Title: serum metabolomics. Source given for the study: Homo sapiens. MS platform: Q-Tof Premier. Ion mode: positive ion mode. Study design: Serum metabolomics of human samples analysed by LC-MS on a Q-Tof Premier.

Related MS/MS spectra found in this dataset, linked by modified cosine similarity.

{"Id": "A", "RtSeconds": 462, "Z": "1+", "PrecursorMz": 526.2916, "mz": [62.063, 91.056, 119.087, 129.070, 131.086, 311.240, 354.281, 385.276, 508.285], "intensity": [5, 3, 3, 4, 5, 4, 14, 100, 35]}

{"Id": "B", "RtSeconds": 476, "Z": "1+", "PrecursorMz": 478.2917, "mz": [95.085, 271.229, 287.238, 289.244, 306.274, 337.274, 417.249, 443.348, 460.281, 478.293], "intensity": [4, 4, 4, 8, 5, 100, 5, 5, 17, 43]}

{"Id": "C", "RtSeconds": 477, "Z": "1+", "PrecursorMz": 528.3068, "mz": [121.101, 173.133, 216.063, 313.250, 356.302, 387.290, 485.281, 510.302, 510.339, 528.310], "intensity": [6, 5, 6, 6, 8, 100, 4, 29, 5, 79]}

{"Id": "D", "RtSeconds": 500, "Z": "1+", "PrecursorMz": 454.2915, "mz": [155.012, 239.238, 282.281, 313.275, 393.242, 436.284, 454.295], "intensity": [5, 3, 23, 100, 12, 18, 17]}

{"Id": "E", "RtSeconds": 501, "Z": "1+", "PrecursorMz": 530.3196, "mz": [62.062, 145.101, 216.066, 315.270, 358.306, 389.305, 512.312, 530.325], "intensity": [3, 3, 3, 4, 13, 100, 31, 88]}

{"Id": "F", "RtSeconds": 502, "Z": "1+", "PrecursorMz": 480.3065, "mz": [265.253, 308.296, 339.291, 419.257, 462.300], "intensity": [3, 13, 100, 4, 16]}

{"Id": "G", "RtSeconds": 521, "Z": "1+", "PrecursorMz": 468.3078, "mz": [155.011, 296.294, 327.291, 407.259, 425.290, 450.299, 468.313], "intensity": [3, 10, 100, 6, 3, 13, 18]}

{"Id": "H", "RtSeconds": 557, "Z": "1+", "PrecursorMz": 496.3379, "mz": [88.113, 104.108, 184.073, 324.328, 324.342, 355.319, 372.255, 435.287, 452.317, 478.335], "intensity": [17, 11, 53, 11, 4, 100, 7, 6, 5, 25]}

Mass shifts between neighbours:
F - G: 11.999 (+C)
F - D: 26.015 (+C2H2)
E - F: 50.013 (+C4H2)
C - F: 48.000 (+C4)
F - B: 2.015 (+H2)
A - D: 72.000 (+C6)
H - D: 42.046 (+C3H6)

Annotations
F: Fragments are those of a lysophosphatidylethanolamine. Mass fits LPE 18:1, C23H46NO7P, as [M+H]+.
G: LPE 17:0, C22H46NO7P, [M+H]+; lysophosphatidylethanolamine by its class-specific fragments.
D: [M+H]+ of LPE 16:0, C21H44NO7P (rule-based lipid annotation).
E: Lipid: LPE 22:4 (C27H48NO7P, [M+H]+).
C: Level 3: LPE 22:5 | C27H46NO7P | [M+H]+.
B: lysophosphatidylethanolamine; LPE 18:2; C23H44NO7P; [M+H]+. The chain is known only by its carbons and double bonds.
A: Lipid: LPE 22:6 (C27H44NO7P, [M+H]+).
H: Ion formula C24H51NO7P+; adduct and structure open. Class: Glycerophospholipids. Confidence 1.00.
